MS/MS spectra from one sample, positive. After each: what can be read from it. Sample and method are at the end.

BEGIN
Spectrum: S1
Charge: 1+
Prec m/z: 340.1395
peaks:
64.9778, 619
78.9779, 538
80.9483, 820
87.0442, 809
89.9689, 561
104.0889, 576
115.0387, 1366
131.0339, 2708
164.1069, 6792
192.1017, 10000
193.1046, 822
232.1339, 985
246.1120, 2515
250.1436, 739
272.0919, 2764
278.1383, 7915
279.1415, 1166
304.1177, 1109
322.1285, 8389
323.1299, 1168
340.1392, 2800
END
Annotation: Ion formula probably C16H22NO7+. Estimated probability 0.65. Eluted at 0.4 min.
Assigned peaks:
- 87.0442 C4H7O2+
- 115.0387 C5H7O3+
- 131.0339 C5H7O4+
- 164.1069 C10H14NO+
- 192.1017 C11H14NO2+
- 232.1339 C14H18NO2+
- 246.1120 C14H16NO3+
- 250.1436 C14H20NO3+
- 272.0919 C15H14NO4+
- 278.1383 C15H20NO4+
- 304.1177 C16H18NO5+
- 322.1285 C16H20NO6+
- 340.1392 C16H22NO7+ (precursor)

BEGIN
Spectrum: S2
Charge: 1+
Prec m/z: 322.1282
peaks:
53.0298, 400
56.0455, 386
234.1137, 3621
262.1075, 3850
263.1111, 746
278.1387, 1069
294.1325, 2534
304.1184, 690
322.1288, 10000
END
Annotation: Ion C16H20NO6+, likely [M+H]+ of C16H19NO6; structure open. Estimated probability 0.96. Eluted at 0.5 min.
Assigned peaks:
- 234.1137 C13H16NO3+
- 262.1075 C14H16NO4+
- 278.1387 C15H20NO4+
- 294.1325 C15H20NO5+
- 304.1184 C16H18NO5+
- 322.1288 C16H20NO6+ (precursor)

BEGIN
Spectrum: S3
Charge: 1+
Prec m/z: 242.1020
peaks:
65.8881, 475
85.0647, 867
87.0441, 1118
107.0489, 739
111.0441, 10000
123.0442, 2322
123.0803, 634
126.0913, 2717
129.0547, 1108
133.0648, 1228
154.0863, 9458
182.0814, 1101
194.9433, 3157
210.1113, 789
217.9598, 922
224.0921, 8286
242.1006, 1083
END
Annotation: Ion C11H16NO5+, likely [M+H]+ of C11H15NO5; structure open. Estimated probability 0.88. Eluted at 0.9 min.
Assigned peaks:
- 85.0647 C5H9O+
- 87.0441 C4H7O2+
- 107.0489 C7H7O+
- 111.0441 C6H7O2+
- 123.0442 C7H7O2+
- 123.0803 C8H11O+
- 126.0913 C7H12NO+
- 129.0547 C6H9O3+
- 133.0648 C9H9O+
- 154.0863 C8H12NO2+
- 182.0814 C9H12NO3+
- 224.0921 C11H14NO4+
- 242.1006 C11H16NO5+ (precursor)

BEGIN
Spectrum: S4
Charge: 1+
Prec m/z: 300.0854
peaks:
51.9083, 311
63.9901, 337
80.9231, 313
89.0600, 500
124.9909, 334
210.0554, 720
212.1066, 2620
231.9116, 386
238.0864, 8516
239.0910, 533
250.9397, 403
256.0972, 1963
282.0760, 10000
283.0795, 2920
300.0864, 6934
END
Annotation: Ion C16H14NO5+, likely [M+H]+ of C16H13NO5; structure open. Estimated probability 0.91. Eluted at 1.1 min.
Assigned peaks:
- 210.0554 C13H8NO2+
- 212.1066 C14H14NO+
- 238.0864 C15H12NO2+
- 256.0972 C15H14NO3+
- 282.0760 C16H12NO4+
- 300.0864 C16H14NO5+ (precursor)

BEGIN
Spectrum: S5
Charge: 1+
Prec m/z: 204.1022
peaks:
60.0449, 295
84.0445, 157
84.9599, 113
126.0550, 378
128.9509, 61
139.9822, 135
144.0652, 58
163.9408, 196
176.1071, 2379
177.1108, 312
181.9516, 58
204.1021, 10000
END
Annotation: Composition C12H14NO2+; not identified further. Estimated probability 0.99. Eluted at 1.3 min.
Assigned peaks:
- 60.0449 C2H6NO+
- 84.0445 C4H6NO+
- 126.0550 C6H8NO2+
- 176.1071 C11H14NO+
- 204.1021 C12H14NO2+ (precursor)

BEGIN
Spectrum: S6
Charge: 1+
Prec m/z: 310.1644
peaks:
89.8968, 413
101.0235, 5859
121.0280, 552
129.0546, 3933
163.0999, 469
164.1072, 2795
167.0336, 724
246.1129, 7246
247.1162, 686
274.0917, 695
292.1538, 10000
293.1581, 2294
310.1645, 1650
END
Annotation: Composition C16H24NO5+; not identified further. Estimated probability 0.99. Eluted at 1.5 min.
Assigned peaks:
- 101.0235 C4H5O3+
- 121.0280 C7H5O2+
- 129.0546 C6H9O3+
- 164.1072 C10H14NO+
- 167.0336 C8H7O4+
- 246.1129 C14H16NO3+
- 292.1538 C16H22NO4+
- 310.1645 C16H24NO5+ (precursor)

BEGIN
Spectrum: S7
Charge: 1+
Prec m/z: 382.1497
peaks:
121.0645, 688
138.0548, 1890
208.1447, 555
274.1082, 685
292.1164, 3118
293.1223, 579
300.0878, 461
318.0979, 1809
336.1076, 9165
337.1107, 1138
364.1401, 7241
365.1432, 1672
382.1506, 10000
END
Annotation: Ion C18H24NO8+, likely [M+H]+ of C18H23NO8; structure open. Estimated probability 0.85. Eluted at 1.6 min.
Assigned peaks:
- 121.0645 C8H9O+
- 138.0548 C7H8NO2+
- 274.1082 C15H16NO4+
- 292.1164 C15H18NO5+
- 300.0878 C16H14NO5+
- 318.0979 C16H16NO6+
- 336.1076 C16H18NO7+
- 364.1401 C18H22NO7+
- 382.1506 C18H24NO8+ (precursor)

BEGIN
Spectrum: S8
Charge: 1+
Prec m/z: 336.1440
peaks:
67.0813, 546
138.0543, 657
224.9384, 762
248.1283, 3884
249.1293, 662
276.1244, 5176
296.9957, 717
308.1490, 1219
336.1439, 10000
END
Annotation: Composition C17H22NO6+; not identified further. Estimated probability 0.98. Eluted at 1.6 min.
Assigned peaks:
- 138.0543 C7H8NO2+
- 248.1283 C14H18NO3+
- 276.1244 C15H18NO4+
- 308.1490 C16H22NO5+
- 336.1439 C17H22NO6+ (precursor)

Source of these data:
Species: Mus musculus
Mass spectrometer: Q Exactive
Study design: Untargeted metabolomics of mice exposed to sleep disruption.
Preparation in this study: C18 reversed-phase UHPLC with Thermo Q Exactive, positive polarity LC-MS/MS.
Material: standard mix
Strain: C57BL/6N
Run type: standard
Method: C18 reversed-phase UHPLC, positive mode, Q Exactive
Study: ONR MouseStudy
Tags: Sleep disruption
